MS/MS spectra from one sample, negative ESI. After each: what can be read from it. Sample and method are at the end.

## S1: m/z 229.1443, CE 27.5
dominant: 229.1443 [precursor]	211.1338 [C12H19O3- (H2O lost)]	167.1440 [C11H19O- (CH2O3 lost)]
Interpretation: The ion is C12H21O4-.

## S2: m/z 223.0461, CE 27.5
intermediate: 205.0353 [C7H9O7- (H2O lost)]	59.0138 [C2H3O2-]	133.0143	101.0244 [C4H5O3-]
dominant: 223.0457 [precursor]	72.9931 [C2HO3-]	129.0194 [C5H5O4- (C2H6O4 lost)]	125.0244	71.0138 [C3H3O2-]	85.0295 [C4H5O2-]
Interpretation: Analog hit: Glucoheptonic acid | O=C(O)C(O)C(O)C(O)C(O)C(O)CO | [M-H]- | delta -2.0157 | -H2. Formula C7H12O8, [M-H]-. Treat the relationship as a lead only.

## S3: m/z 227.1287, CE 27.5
minor: 83.0502 [C5H7O-]	163.1127 [C11H15O- (CH2O2 + H2O lost)]	210.1214	227.1280 [precursor]	165.1286 [C11H17O- (CH2O3 lost)]
dominant: 209.1180 [C12H17O3- (H2O lost)]
Interpretation: The ion is C12H19O4-.

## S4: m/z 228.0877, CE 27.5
minor: 71.0138 [C3H3O2-]	184.0978 [C9H14NO3- (CO2 lost)]
intermediate: 228.0876 [precursor]	115.0037 [C4H3O4-]	113.0608 [C6H9O2-]	114.0197 [C4H4NO3-]
dominant: 88.0404 [C3H6NO2-]	132.0302 [C4H6NO4- (C6H8O lost)]
Interpretation: Likely formula C10H15NO5 ([M-H]-, ion C10H14NO5-).
Possible structures for C10H15NO5 [M-H]- (probability): CCC=CCC(=O)NC(CC(=O)O)C(=O)O (in silico) 0.16; CC(C)=CCC(=O)NC(CC(=O)O)C(=O)O (in silico) 0.04; other 0.80

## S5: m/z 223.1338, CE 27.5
minor: 59.0138 [C2H3O2-]	69.0346 [C4H5O-]	96.9603	179.1076 [C11H15O2- (C2H4O lost)]	177.1283 [C12H17O- (CH2O2 lost)]
intermediate: 195.1388 [C12H19O2- (CO lost)]	205.1232 [C13H17O2- (H2O lost)]	179.1442 [C12H19O- (CO2 lost)]	167.1076 [C10H15O2- (C3H4O lost)]
dominant: 223.1338 [precursor]
Interpretation: The ion is C13H19O3-.

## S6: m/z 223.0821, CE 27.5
intermediate: 129.0195 [C5H5O4- (C3H10O3 lost)]	101.0244 [C4H5O3-]	85.0295 [C4H5O2-]
dominant: 73.0294 [C3H5O2-]	223.0819 [precursor]	59.0138 [C2H3O2-]	91.0400 [C3H7O3-]	71.0138 [C3H3O2-]	131.0351 [C5H7O4- (C3H8O3 lost)]	89.0244 [C3H5O3-]
Interpretation: The ion is C8H15O7-.

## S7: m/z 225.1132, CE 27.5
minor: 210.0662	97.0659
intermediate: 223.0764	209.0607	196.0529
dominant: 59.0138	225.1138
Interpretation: No confident match or formula.

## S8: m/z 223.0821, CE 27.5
minor: 85.0294 [C4H5O2-]	72.9930 [C2HO3-]
intermediate: 89.0244 [C3H5O3-]	71.0138 [C3H3O2-]	101.0244 [C4H5O3-]
dominant: 73.0294 [C3H5O2-]	223.0821 [precursor]	91.0400 [C3H7O3-]	59.0138 [C2H3O2-]	131.0350 [C5H7O4- (C3H8O3 lost)]
Interpretation: The ion is C8H15O7-.

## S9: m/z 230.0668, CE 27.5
minor: 168.0664 [C8H10NO3- (CH2O3 lost)]	81.0347 [C5H5O-]	88.0120	199.0249 [C8H7O6- (CH5N lost)]
intermediate: 83.0502 [C5H7O-]	230.0671 [precursor]
dominant: 87.0087 [C3H3O3-]
Interpretation: Best ion formula, uncertain: C9H12NO6-.
Possible structures for C9H13NO6 [M-H]- (probability): CC1=CC(C)(CC(O)(C(=O)O)C(=O)O)ON1 0.05; CC(=O)OC1C(=O)N(C)C(O)C1OC(C)=O 0.04; 2-(1-amino-1-oxopent-4-en-2-yl)-2-hydroxybutanedioic acid, C=CCC(C(N)=O)C(O)(CC(=O)O)C(=O)O 0.04; other 0.87

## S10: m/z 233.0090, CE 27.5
intermediate: 89.0397	160.0166
dominant: 161.0243 [C9H5O3- (C2O3 lost)]	189.0192
Interpretation: Likely formula C11H6O6 ([M-H]-, ion C11H5O6-).

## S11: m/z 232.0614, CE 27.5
minor: 188.0712 [C11H10NO2- (CO2 lost)]	59.0138 [C2H3O2-]	91.0553 [C7H7-]
intermediate: 117.0346 [C8H5O-]	134.0611 [C8H8NO- (C4H2O3 lost)]	161.0243 [C9H5O3- (C3H5NO lost)]	96.9931 [C4HO3-]	189.0193
dominant: 114.0197 [C4H4NO3-]	70.0297 [C3H4NO-]
Interpretation: The ion is C12H10NO4-.

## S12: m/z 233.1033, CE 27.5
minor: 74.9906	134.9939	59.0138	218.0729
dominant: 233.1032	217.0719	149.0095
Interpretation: Unassigned.

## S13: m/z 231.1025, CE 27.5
minor: 174.0684	114.0198	160.0518	190.0950
intermediate: 175.0401 [C10H7O3- (C4H8 lost)]
dominant: 231.1025 [precursor]	189.0921 [C12H13O2- (C2H2O lost)]	159.0451 [C10H7O2- (C4H8O lost)]
Interpretation: Likely formula C14H16O3 ([M-H]-, ion C14H15O3-).

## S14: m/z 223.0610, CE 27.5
minor: 179.0712 [C10H11O3- (CO2 lost)]	135.0452 [C8H7O2- (C3H4O3 lost)]	164.0437
intermediate: 117.0711 [C9H9-]	87.0087 [C3H3O3-]
dominant: 223.0609 [precursor]	163.0400 [C9H7O3- (C2H4O2 lost)]	91.0553 [C7H7-]	161.0607 [C10H9O2- (CH2O3 lost)]	133.0660 [C9H9O- (C2H2O4 lost)]
Interpretation: The ion is C11H11O5-.

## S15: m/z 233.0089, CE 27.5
minor: 89.0396	160.0165	162.0277
dominant: 161.0243 [C9H5O3- (C2O3 lost)]	189.0192
Interpretation: Likely formula C11H6O6 ([M-H]-, ion C11H5O6-).

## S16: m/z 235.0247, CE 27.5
minor: 119.0502 [C8H7O-]	191.0350 [C10H7O4- (CO2 lost)]	161.0244 [C9H5O3- (C2H2O3 lost)]	117.0349 [C8H5O-]
intermediate: 129.0347 [C9H5O-]
dominant: 145.0296 [C9H5O2- (C2H2O4 lost)]	146.0375 [C9H6O2-•]	147.0453 [C9H7O2- (C2O4 lost)]
Interpretation: Likely formula C11H8O6 ([M-H]-, ion C11H7O6-).

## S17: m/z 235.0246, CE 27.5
minor: 161.0245 [C9H5O3- (C2H2O3 lost)]
intermediate: 59.0139	108.0456	191.0350 [C10H7O4- (CO2 lost)]	119.0501 [C8H7O-]	61.9884	74.0246
dominant: 145.0295 [C9H5O2- (C2H2O4 lost)]	146.0374 [C9H6O2-•]	147.0452 [C9H7O2- (C2O4 lost)]
Interpretation: Likely formula C11H8O6 ([M-H]-, ion C11H7O6-).

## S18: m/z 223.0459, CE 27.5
intermediate: 59.0138 [C2H3O2-]	205.0138	57.0345 [C3H5O-]	71.0138 [C3H3O2-]	101.0244 [C4H5O3-]
dominant: 85.0295 [C4H5O2-]	223.0451 [precursor]	205.0347	111.0088 [C5H3O3-]	129.0194 [C5H5O4- (C2H6O4 lost)]
Interpretation: Likely formula C7H12O8 ([M-H]-, ion C7H11O8-). Likely class: Organooxygen compounds.
Possible structures for C7H12O8 [M-H]- (probability): 2,3,5-trihydroxy-4-methoxyhexanedioic acid, COC(C(O)C(=O)O)C(O)C(O)C(=O)O 0.40; 2,3,5,6-tetrahydroxyheptanedioic acid, O=C(O)C(O)C(O)CC(O)C(O)C(=O)O 0.05; 2,3,4,5-tetrahydroxy-3-methylhexanedioic acid, CC(O)(C(O)C(=O)O)C(O)C(O)C(=O)O 0.04; 2,3,4,5-tetrahydroxy-2-methylhexanedioic acid, CC(O)(C(=O)O)C(O)C(O)C(O)C(=O)O 0.03; other 0.48

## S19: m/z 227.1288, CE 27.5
minor: 184.1423
intermediate: 227.1286 [precursor]	165.1283 [C11H17O- (CH2O3 lost)]
dominant: 183.1388 [C11H19O2- (CO2 lost)]
Interpretation: The ion is C12H19O4-. Likely class: Fatty Acyls.

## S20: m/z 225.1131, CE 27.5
minor: 135.0816 [C9H11O- (C3H6O3 lost)]	81.0345 [C5H5O-]
intermediate: 181.1235 [C11H17O2- (CO2 lost)]	59.0138 [C2H3O2-]	97.0294 [C5H5O2-]	93.0344 [C6H5O-]
dominant: 207.1025 [C12H15O3- (H2O lost)]	225.1129 [precursor]	109.0659 [C7H9O-]	163.1128 [C11H15O- (CH2O3 lost)]
Interpretation: Likely formula C12H18O4 ([M-H]-, ion C12H17O4-).
Possible structures for C12H18O4 [M-H]- (probability): 7-(2-hydroxy-5-oxocyclopenten-1-yl)heptanoic acid, O=C(O)CCCCCCC1=C(O)CCC1=O 0.16; 6-(2-formyl-5-oxocyclopentyl)hexanoic acid, O=CC1CCC(=O)C1CCCCCC(=O)O 0.07; 7-(4-hydroxy-5-oxocyclopenten-1-yl)heptanoic acid, O=C(O)CCCCCCC1=CCC(O)C1=O 0.03; other 0.74
